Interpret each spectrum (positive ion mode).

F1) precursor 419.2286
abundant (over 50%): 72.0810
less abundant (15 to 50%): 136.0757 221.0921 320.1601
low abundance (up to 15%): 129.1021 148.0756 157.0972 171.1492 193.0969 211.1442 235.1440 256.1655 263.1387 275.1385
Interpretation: Likely formula C21H30N4O5 ([M+H]+, ion C21H31N4O5+). Class: Carboxylic acids and derivatives. Eluted at 9.5 min.
Candidates for C21H30N4O5 [M+H]+, with the chance of each: CC(C)C1NC(=O)CNC(=O)C(Cc2ccc(O)cc2)NC(=O)C(C(C)C)NC1=O (in silico) 17% | CC(C)C1NC(=O)C(Cc2ccc(O)cc2)NC(=O)CNC(=O)C(C(C)C)NC1=O (in silico) 7% | not listed 76%
Fragment ions: 72.0810 C4H10N+ | 129.1021 C6H13N2O+ | 136.0757 C8H10NO+ | 148.0756 C9H10NO+ | 157.0972 C7H13N2O2+ | 171.1492 C9H19N2O+ | 221.0921 C11H13N2O3+ | 235.1440 C13H19N2O2+ | 256.1655 C12H22N3O3+ | 263.1387 C14H19N2O3+ | 275.1385 C15H19N2O3+ | 320.1601 C16H22N3O4+ (C5H9NO lost)

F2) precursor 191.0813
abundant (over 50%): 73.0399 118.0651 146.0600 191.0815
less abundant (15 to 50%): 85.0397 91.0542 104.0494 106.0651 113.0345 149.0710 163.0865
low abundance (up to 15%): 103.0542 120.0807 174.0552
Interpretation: Likely formula C10H10N2O2 ([M+H]+, ion C10H11N2O2+). Eluted at 9.5 min.
Fragment ions: 73.0399 C2H5N2O+ | 85.0397 C3H5N2O+ | 91.0542 C7H7+ | 103.0542 C8H7+ (C2H4N2O2 lost) | 104.0494 C7H6N+ (C3H5NO2 lost) | 106.0651 C7H8N+ (C3H3NO2 lost) | 113.0345 C4H5N2O2+ (C6H6 lost) | 118.0651 C8H8N+ (C2H3NO2 lost) | 120.0807 C8H10N+ (C2HNO2 lost) | 146.0600 C9H8NO+ (CH3NO lost) | 149.0710 C8H9N2O+ (C2H2O lost) | 163.0865 C9H11N2O+ (CO lost) | 174.0552 C10H8NO2+ (NH3 lost) | 191.0815 precursor

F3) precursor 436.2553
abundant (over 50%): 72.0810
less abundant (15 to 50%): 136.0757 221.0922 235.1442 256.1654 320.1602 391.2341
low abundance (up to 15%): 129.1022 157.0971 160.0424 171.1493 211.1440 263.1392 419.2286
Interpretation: Likely formula C21H30N4O5 ([M+NH4]+, ion C21H34N5O5+). Eluted at 9.5 min.
Candidates for C21H30N4O5 [M+NH4]+, with the chance of each: CC(C)C1NC(=O)CNC(=O)C(Cc2ccc(O)cc2)NC(=O)C(C(C)C)NC1=O (in silico) 17% | CC(C)C1NC(=O)C(Cc2ccc(O)cc2)NC(=O)CNC(=O)C(C(C)C)NC1=O (in silico) 4% | not listed 79%
Fragment ions: 72.0810 C4H10N+ | 129.1022 C6H13N2O+ | 136.0757 C8H10NO+ | 157.0971 C7H13N2O2+ | 171.1493 C9H19N2O+ | 211.1440 C11H19N2O2+ | 221.0922 C11H13N2O3+ | 235.1442 C13H19N2O2+ | 256.1654 C12H22N3O3+ | 263.1392 C14H19N2O3+ | 320.1602 C16H22N3O4+ | 391.2341 C20H31N4O4+ (CH3NO lost) | 419.2286 C21H31N4O5+ (NH3 lost)

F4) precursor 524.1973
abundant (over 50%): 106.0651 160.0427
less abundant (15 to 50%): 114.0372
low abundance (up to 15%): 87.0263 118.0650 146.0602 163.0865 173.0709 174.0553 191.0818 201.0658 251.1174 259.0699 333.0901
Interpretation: Not annotated. Eluted at 9.6 min.

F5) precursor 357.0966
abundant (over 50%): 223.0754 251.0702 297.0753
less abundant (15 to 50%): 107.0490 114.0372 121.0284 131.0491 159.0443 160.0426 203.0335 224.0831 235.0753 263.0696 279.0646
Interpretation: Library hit: Butyrolactone II; C19H16O7; [M+H]+; O=C(OC)C1(Cc2ccc(O)cc2)OC(=O)C(O)=C1c1ccc(O)cc1. Ambiguous: COC(=O)C1(Cc2ccc(O)cc2)OC(=O)C(=O)C1c1ccc(O)cc1 fits too. (Lipids and lipid-like molecules / Fatty Acyls). Eluted at 9.7 min.
Fragment ions: 107.0490 C7H7O+ | 121.0284 C7H5O2+ | 131.0491 C9H7O+ | 159.0443 C10H7O2+ | 203.0335 C11H7O4+ | 223.0754 C15H11O2+ | 224.0831 C15H12O2+• | 235.0753 C16H11O2+ | 251.0702 C16H11O3+ | 263.0696 C17H11O3+ (C2H6O4 lost) | 279.0646 C17H11O4+ (C2H6O3 lost)

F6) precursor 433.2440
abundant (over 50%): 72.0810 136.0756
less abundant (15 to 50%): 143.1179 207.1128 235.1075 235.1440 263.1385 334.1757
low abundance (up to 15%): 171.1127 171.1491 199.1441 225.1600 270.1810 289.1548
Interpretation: Likely formula C22H32N4O5 ([M+H]+, ion C22H33N4O5+). Class: Carboxylic acids and derivatives. Eluted at 9.7 min.
Candidates for C22H32N4O5 [M+H]+, with the chance of each: CC1NC(=O)C(Cc2ccc(O)cc2)NC(=O)C(C(C)C)NC(=O)C(C(C)C)NC1=O (in silico) 9% | CC1NC(=O)C(C(C)C)NC(=O)C(C(C)C)NC(=O)C(Cc2ccc(O)cc2)NC1=O (in silico) 8% | not listed 83%
Fragment ions: 72.0810 C4H10N+ | 136.0756 C8H10NO+ | 143.1179 C7H15N2O+ | 171.1127 C8H15N2O2+ | 171.1491 C9H19N2O+ | 199.1441 C10H19N2O2+ | 207.1128 C11H15N2O2+ | 225.1600 C12H21N2O2+ | 235.1075 C12H15N2O3+ | 235.1440 C13H19N2O2+ | 263.1385 C14H19N2O3+ | 270.1810 C13H24N3O3+ | 289.1548 C16H21N2O3+ | 334.1757 C17H24N3O4+ (C5H9NO lost)

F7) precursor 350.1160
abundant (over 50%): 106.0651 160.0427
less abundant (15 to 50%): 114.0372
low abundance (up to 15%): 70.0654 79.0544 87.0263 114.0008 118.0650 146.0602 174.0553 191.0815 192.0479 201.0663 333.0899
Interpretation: Formula C16H19N3O4S, ion [M+H]+. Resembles Ampicillin (CC1(C)SC2C(NC(=O)C(N)c3ccccc3)C(=O)N2C1C(=O)O) but not peak for peak; possibly an isomer. Compound class: Organoheterocyclic compounds / Lactams. Eluted at 9.8 min.
Fragment ions: 70.0654 C4H8N+ | 79.0544 C6H7+ | 87.0263 C4H7S+ | 106.0651 C7H8N+ | 114.0008 C4H4NOS+ | 114.0372 C5H8NS+ | 118.0650 C8H8N+ | 146.0602 C9H8NO+ | 160.0427 C6H10NO2S+ | 174.0553 C10H8NO2+ | 191.0815 C10H11N2O2+ | 192.0479 C10H10NOS+ | 333.0899 C16H17N2O4S+ (NH3 lost)

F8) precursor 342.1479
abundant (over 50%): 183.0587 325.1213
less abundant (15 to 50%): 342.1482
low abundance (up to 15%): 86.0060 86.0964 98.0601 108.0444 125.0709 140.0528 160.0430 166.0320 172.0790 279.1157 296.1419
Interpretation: Likely formula C15H23N3O4S ([M+H]+, ion C15H24N3O4S+). Class: Carboxylic acids and derivatives. Eluted at 9.8 min.
Fragment ions: 86.0060 C3H4NS+ | 86.0964 C5H12N+ | 98.0601 C5H8NO+ | 108.0444 C6H6NO+ | 140.0528 C7H10NS+ | 172.0790 C8H14NOS+ | 183.0587 C8H11N2OS+ | 279.1157 C14H19N2O2S+ (CH5NO2 lost) | 296.1419 C14H22N3O2S+ (CH2O2 lost) | 325.1213 C15H21N2O4S+ (NH3 lost) | 342.1482 precursor

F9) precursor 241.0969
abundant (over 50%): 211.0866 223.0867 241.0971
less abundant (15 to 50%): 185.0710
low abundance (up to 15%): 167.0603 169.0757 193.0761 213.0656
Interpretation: Likely formula C14H12N2O2 ([M+H]+, ion C14H13N2O2+). Eluted at 9.9 min.
Candidates for C14H12N2O2 [M+H]+, with the chance of each: 3-hydroxy-1-(9H-pyrido[3,4-b]indol-1-yl)propan-1-one, O=C(CCO)c1nccc2c1[nH]c1ccccc12 (in silico) 21% | not listed 79%
Fragment ions: 167.0603 C11H7N2+ (C3H6O2 lost) | 169.0757 C11H9N2+ (C3H4O2 lost) | 185.0710 C11H9N2O+ (C3H4O lost) | 193.0761 C13H9N2+ (CH4O2 lost) | 211.0866 C13H11N2O+ (CH2O lost) | 213.0656 C12H9N2O2+ (C2H4 lost) | 223.0867 C14H11N2O+ (H2O lost) | 241.0971 precursor

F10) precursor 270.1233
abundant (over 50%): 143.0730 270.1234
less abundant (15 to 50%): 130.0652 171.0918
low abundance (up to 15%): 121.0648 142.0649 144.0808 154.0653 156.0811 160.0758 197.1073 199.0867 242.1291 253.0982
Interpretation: Likely formula C15H15N3O2 ([M+H]+, ion C15H16N3O2+). Eluted at 9.9 min.
Candidates for C15H15N3O2 [M+H]+, with the chance of each: CC1NC(=O)C2Cc3c([nH]c4ccccc34)CN2C1=O 43% | not listed 57%
Fragment ions: 121.0648 C8H9O+ | 130.0652 C9H8N+ | 142.0649 C10H8N+ | 143.0730 C10H9N+• | 144.0808 C10H10N+ | 160.0758 C10H10NO+ | 171.0918 C11H11N2+ (C4H5NO2 lost) | 197.1073 C13H13N2+ (C2H3NO2 lost) | 199.0867 C12H11N2O+ (C3H5NO lost) | 242.1291 C14H16N3O+ (CO lost) | 270.1234 precursor

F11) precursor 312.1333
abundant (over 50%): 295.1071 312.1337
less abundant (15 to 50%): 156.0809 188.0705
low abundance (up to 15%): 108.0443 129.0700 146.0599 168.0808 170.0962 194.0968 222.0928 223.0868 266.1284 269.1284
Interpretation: Likely formula C17H17N3O3 ([M+H]+, ion C17H18N3O3+). Eluted at 9.9 min.
Fragment ions: 129.0700 C10H9+ | 146.0599 C9H8NO+ | 156.0809 C11H10N+ | 168.0808 C12H10N+ | 170.0962 C12H12N+ | 188.0705 C11H10NO2+ | 194.0968 C14H12N+ | 223.0868 C14H11N2O+ (C3H7NO2 lost) | 266.1284 C16H16N3O+ (CH2O2 lost) | 269.1284 C16H17N2O2+ (HNCO lost) | 295.1071 C17H15N2O3+ (NH3 lost) | 312.1337 precursor

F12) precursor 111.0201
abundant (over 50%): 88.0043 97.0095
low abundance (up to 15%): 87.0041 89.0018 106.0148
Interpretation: Unassigned. Eluted at 10.0 min.

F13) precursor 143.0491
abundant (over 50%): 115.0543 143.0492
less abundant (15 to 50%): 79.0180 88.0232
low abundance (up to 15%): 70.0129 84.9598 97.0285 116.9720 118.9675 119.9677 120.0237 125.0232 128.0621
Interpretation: The ion is C10H7O+. Eluted at 10.1 min.
Fragment ions: 79.0180 C5H3O+ (C5H4 lost) | 115.0543 C9H7+ (CO lost) | 143.0492 precursor

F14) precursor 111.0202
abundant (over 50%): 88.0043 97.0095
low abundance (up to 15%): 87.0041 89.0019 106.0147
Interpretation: Unassigned. Eluted at 10.2 min.

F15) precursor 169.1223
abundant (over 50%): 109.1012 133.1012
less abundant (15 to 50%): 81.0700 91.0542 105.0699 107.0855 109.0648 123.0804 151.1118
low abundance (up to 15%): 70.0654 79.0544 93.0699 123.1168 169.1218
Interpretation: Precursor ion composition C10H17O2+; no structure assigned. Eluted at 10.2 min.
Fragment ions: 79.0544 C6H7+ (C4H10O2 lost) | 81.0700 C6H9+ (C4H8O2 lost) | 91.0542 C7H7+ (C3H10O2 lost) | 93.0699 C7H9+ (C3H8O2 lost) | 105.0699 C8H9+ (C2H8O2 lost) | 107.0855 C8H11+ (C2H6O2 lost) | 109.0648 C7H9O+ (C3H8O lost) | 109.1012 C8H13+ (C2H4O2 lost) | 123.0804 C8H11O+ (C2H6O lost) | 123.1168 C9H15+ (CH2O2 lost) | 133.1012 C10H13+ (2 H2O lost) | 151.1118 C10H15O+ (H2O lost) | 169.1218 precursor

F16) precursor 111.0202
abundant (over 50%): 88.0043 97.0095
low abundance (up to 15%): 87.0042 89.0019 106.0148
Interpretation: Unassigned. Eluted at 10.3 min.

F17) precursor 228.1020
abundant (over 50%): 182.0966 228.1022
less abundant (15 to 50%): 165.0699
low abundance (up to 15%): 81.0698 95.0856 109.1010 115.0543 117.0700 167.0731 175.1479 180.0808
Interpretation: The ion is C14H14NO2+. Eluted at 10.4 min.
Fragment ions: 115.0543 C9H7+ | 165.0699 C13H9+ (CH5NO2 lost) | 180.0808 C13H10N+ (CH4O2 lost) | 182.0966 C13H12N+ (CH2O2 lost) | 228.1022 precursor

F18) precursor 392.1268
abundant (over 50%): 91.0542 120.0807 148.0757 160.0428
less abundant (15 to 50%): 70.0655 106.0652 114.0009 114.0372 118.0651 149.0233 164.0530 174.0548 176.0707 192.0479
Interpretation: Likely formula C18H21N3O5S ([M+H]+, ion C18H22N3O5S+). Class: Peptidomimetics. Eluted at 10.4 min.
Candidates for C18H21N3O5S [M+H]+, with the chance of each: CC(=O)NC(C(=O)NC1C(=O)N2C1SC(C)(C)C2C(=O)O)c1ccccc1 18% | CC1(C)SC2C(NC(=O)C(NCC=O)c3ccccc3)C(=O)N2C1C(=O)O (in silico) 12% | not listed 70%
Fragment ions: 70.0655 C4H8N+ | 91.0542 C7H7+ | 106.0652 C7H8N+ | 114.0009 C4H4NOS+ | 114.0372 C5H8NS+ | 118.0651 C8H8N+ | 120.0807 C8H10N+ | 148.0757 C9H10NO+ | 149.0233 C8H5O3+ | 160.0428 C6H10NO2S+ | 164.0530 C9H10NS+ | 174.0548 C10H8NO2+ | 176.0707 C10H10NO2+ | 192.0479 C10H10NOS+

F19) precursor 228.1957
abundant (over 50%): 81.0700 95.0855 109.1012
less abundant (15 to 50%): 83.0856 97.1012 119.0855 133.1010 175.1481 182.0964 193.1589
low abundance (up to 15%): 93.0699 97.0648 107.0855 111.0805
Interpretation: The ion is C13H26NO2+. Class: Fatty Acyls. Eluted at 10.5 min.
Fragment ions: 81.0700 C6H9+ | 83.0856 C6H11+ | 93.0699 C7H9+ | 95.0855 C7H11+ | 97.0648 C6H9O+ | 97.1012 C7H13+ | 107.0855 C8H11+ | 109.1012 C8H13+ | 111.0805 C7H11O+ | 119.0855 C9H11+ | 133.1010 C10H13+ (C3H13NO2 lost) | 175.1481 C13H19+ (2 H2O + NH3 lost) | 193.1589 C13H21O+ (H2O + NH3 lost)

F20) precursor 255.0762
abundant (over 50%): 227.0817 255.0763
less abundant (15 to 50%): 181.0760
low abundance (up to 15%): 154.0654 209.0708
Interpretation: Likely formula C14H10N2O3 ([M+H]+, ion C14H11N2O3+). Eluted at 10.6 min.
Candidates for C14H10N2O3 [M+H]+, with the chance of each: 9H-Pyrido(3,4-b)indole-3-carboxylic acid, 1-acetyl-, CC(=O)c1nc(C(=O)O)cc2c1[nH]c1ccccc12 15% | O=C(O)c1cc2c([nH]c3ccccc32)c(C=CO)n1 (in silico) 5% | 5-methyl-4-oxo-1H-1,10-phenanthroline-2-carboxylic acid, Cc1cc2cccnc2c2[nH]c(C(=O)O)cc(=O)c12 3% | not listed 77%
Fragment ions: 181.0760 C12H9N2+ (C2H2O3 lost) | 209.0708 C13H9N2O+ (CH2O2 lost) | 227.0817 C13H11N2O2+ (CO lost) | 255.0763 precursor

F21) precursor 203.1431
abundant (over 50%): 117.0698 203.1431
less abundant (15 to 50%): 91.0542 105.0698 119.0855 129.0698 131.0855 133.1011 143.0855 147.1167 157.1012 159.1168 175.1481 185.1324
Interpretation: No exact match. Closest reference: 8a-methyl-3,5-dimethylidene-dodecahydronaphtho[2,3-b]furan-2-one, C=C1C(=O)OC2CC3(C)CCCC(=C)C3CC12 ([M+H-H2O]+ 215.1430), shifted by -12.0000 (-C). Ion formula C14H19O+. The link is tentative. Eluted at 10.6 min.
Fragment ions: 91.0542 C7H7+ | 105.0698 C8H9+ (C6H10O lost) | 117.0698 C9H9+ (C5H10O lost) | 119.0855 C9H11+ (C5H8O lost) | 129.0698 C10H9+ (C4H10O lost) | 131.0855 C10H11+ (C4H8O lost) | 133.1011 C10H13+ (C4H6O lost) | 143.0855 C11H11+ (C3H8O lost) | 147.1167 C11H15+ (C3H4O lost) | 157.1012 C12H13+ (C2H6O lost) | 159.1168 C12H15+ (C2H4O lost) | 175.1481 C13H19+ (CO lost) | 185.1324 C14H17+ (H2O lost) | 203.1431 precursor

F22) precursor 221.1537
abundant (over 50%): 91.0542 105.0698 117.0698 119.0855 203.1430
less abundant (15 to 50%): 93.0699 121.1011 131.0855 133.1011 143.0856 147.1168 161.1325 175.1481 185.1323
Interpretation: The ion is C14H21O2+. Eluted at 10.6 min.
Fragment ions: 91.0542 C7H7+ | 93.0699 C7H9+ | 105.0698 C8H9+ | 117.0698 C9H9+ | 119.0855 C9H11+ | 121.1011 C9H13+ | 131.0855 C10H11+ (C4H10O2 lost) | 133.1011 C10H13+ (C4H8O2 lost) | 143.0856 C11H11+ (C3H10O2 lost) | 147.1168 C11H15+ (C3H6O2 lost) | 161.1325 C12H17+ (C2H4O2 lost) | 175.1481 C13H19+ (CH2O2 lost) | 185.1323 C14H17+ (2 H2O lost) | 203.1430 C14H19O+ (H2O lost)

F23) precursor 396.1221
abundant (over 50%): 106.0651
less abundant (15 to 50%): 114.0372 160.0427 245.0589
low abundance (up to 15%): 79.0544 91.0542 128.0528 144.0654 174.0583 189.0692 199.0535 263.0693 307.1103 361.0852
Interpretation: Likely formula C17H21N3O6S ([M+H]+, ion C17H22N3O6S+). Class: Carboxylic acids and derivatives. Eluted at 10.6 min.
Candidates for C17H21N3O6S [M+H]+, with the chance of each: CC1(C)SC(C(NC(=O)C(N)c2ccccc2)C(=O)O)N(C=O)C1C(=O)O 20% | CC1(C)SC(C(NC(=O)C(NC=O)c2ccccc2)C(=O)O)NC1C(=O)O (in silico) 6% | not listed 74%
Fragment ions: 79.0544 C6H7+ | 106.0651 C7H8N+ | 114.0372 C5H8NS+ | 128.0528 C6H10NS+ | 160.0427 C6H10NO2S+ | 245.0589 C9H13N2O4S+ | 263.0693 C9H15N2O5S+ | 307.1103 C15H19N2O3S+ (C2H3NO3 lost) | 361.0852 C17H17N2O5S+ (H2O + NH3 lost)

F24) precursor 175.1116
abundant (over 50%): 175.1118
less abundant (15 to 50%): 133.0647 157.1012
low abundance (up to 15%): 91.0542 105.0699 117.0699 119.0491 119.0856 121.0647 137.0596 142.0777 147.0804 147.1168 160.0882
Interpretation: The ion is C12H15O+. Eluted at 10.7 min.
Fragment ions: 91.0542 C7H7+ (C5H8O lost) | 105.0699 C8H9+ (C4H6O lost) | 117.0699 C9H9+ (C3H6O lost) | 119.0491 C8H7O+ (C4H8 lost) | 119.0856 C9H11+ (C3H4O lost) | 121.0647 C8H9O+ (C4H6 lost) | 133.0647 C9H9O+ (C3H6 lost) | 142.0777 C11H10+• | 147.0804 C10H11O+ (C2H4 lost) | 147.1168 C11H15+ (CO lost) | 157.1012 C12H13+ (H2O lost) | 160.0882 C11H12O+• | 175.1118 precursor

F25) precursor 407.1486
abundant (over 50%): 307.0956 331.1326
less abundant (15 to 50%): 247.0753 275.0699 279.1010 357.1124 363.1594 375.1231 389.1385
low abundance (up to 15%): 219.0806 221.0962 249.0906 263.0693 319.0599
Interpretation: Likely formula C24H22O6 ([M+H]+, ion C24H23O6+). Eluted at 10.7 min.
Candidates for C24H24O7 [M+H-H2O]+, with the chance of each: Butyrolactone I, COC(=O)C1(Cc2ccc(O)c(CC=C(C)C)c2)OC(=O)C(O)=C1c1ccc(O)cc1 12% | not listed 88%
Fragment ions: 219.0806 C16H11O+ | 221.0962 C16H13O+ | 247.0753 C17H11O2+ | 249.0906 C17H13O2+ | 263.0693 C17H11O3+ | 275.0699 C18H11O3+ | 279.1010 C18H15O3+ | 307.0956 C19H15O4+ | 319.0599 C19H11O5+ (C5H12O lost) | 331.1326 C22H19O3+ (C2H4O3 lost) | 357.1124 C23H17O4+ (CH6O2 lost) | 363.1594 C23H23O4+ (CO2 lost) | 375.1231 C23H19O5+ (CH4O lost) | 389.1385 C24H21O5+ (H2O lost)

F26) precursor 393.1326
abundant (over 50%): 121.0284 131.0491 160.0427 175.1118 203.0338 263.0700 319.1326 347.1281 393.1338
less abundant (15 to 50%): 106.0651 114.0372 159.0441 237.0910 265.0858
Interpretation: The ion is C23H21O6+. Eluted at 10.7 min.
Candidates for C23H22O7 [M+H-H2O]+, with the chance of each: Flavipesolide C, CC1(C)CCc2cc(CC3=C(c4ccc(O)cc4)C(O)(C(=O)O)OC3=O)ccc2O1 21% | CC(C)=CCc1cc(CC2(C(=O)O)OC(=O)C(=O)C2c2ccc(O)cc2)ccc1O (in silico) 3% | not listed 76%
Fragment ions: 121.0284 C7H5O2+ | 131.0491 C9H7O+ | 159.0441 C10H7O2+ | 175.1118 C12H15O+ | 203.0338 C11H7O4+ | 237.0910 C16H13O2+ | 263.0700 C17H11O3+ | 265.0858 C17H13O3+ | 319.1326 C21H19O3+ (C2H2O3 lost) | 347.1281 C22H19O4+ (CH2O2 lost) | 393.1338 precursor

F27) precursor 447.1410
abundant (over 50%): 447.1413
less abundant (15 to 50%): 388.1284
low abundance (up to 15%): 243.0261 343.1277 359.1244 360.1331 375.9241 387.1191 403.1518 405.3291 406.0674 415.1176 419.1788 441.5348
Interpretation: Likely formula C24H24O7 ([M+Na]+, ion C24H24NaO7+). Eluted at 10.7 min.
Candidates for C24H24O7 [M+Na]+, with the chance of each: Butyrolactone I, COC(=O)C1(Cc2ccc(O)c(CC=C(C)C)c2)OC(=O)C(O)=C1c1ccc(O)cc1 12% | not listed 88%
Fragment ions: 243.0261 C11H8NaO5+ | 359.1244 C21H20NaO4+ (C3H4O3 lost) | 360.1331 C21H21NaO4+• | 387.1191 C22H20NaO5+ (C2H4O2 lost) | 388.1284 C22H21NaO5+• | 403.1518 C23H24NaO5+ (CO2 lost) | 447.1413 precursor

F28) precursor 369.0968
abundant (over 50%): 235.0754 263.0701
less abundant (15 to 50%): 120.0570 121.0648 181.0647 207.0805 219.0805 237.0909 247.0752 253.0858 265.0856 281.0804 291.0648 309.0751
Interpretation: The ion is C20H17O7+. Eluted at 10.7 min.
Fragment ions: 120.0570 C8H8O+• | 121.0648 C8H9O+ | 181.0647 C13H9O+ | 207.0805 C15H11O+ | 219.0805 C16H11O+ | 235.0754 C16H11O2+ | 237.0909 C16H13O2+ | 247.0752 C17H11O2+ | 253.0858 C16H13O3+ | 263.0701 C17H11O3+ | 265.0856 C17H13O3+ | 281.0804 C17H13O4+ (C3H4O3 lost) | 291.0648 C18H11O4+ (C2H6O3 lost) | 309.0751 C18H13O5+ (C2H4O2 lost)

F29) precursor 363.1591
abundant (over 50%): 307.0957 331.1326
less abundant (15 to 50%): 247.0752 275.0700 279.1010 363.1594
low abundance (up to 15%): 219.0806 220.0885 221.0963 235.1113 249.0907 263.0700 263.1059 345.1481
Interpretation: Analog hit: Butyrolactone I | COC(=O)C1(Cc2ccc(O)c(CC=C(C)C)c2)OC(=O)C(O)=C1c1ccc(O)cc1 | [M+H-H2O]+ | delta -43.9898 | -CO2. Ion formula C23H23O4+. The link is tentative. May be an in-source fragment of F25. Eluted at 10.7 min.
Fragment ions: 219.0806 C16H11O+ | 221.0963 C16H13O+ | 235.1113 C17H15O+ | 247.0752 C17H11O2+ | 249.0907 C17H13O2+ | 263.0700 C17H11O3+ | 263.1059 C18H15O2+ | 275.0700 C18H11O3+ (C5H12O lost) | 279.1010 C18H15O3+ (C5H8O lost) | 307.0957 C19H15O4+ (C4H8 lost) | 331.1326 C22H19O3+ (CH4O lost) | 345.1481 C23H21O3+ (H2O lost) | 363.1594 precursor

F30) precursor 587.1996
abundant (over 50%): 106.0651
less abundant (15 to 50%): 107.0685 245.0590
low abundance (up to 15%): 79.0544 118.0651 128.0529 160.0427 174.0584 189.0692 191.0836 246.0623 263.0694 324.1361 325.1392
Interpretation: Unknown. Eluted at 10.7 min.

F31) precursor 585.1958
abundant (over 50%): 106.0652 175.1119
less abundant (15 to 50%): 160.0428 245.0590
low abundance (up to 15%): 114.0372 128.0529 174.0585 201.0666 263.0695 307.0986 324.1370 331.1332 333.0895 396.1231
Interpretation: Unknown. Eluted at 10.7 min.

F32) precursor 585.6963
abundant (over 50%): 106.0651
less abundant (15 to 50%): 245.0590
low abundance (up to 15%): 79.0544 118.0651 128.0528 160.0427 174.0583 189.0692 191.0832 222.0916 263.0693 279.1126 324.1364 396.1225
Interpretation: Unassigned. Eluted at 10.7 min.

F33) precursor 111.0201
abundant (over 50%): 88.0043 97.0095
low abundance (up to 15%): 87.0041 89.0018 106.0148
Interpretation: No confident match or formula. Eluted at 10.8 min.

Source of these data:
Organism: Ampelomyces
MS platform: Q Exactive
Method: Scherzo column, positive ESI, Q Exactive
Material: fungal Filtrate
Extract: methanol-water (1:1)
Data set: Tomato Endophyte Positive Mode
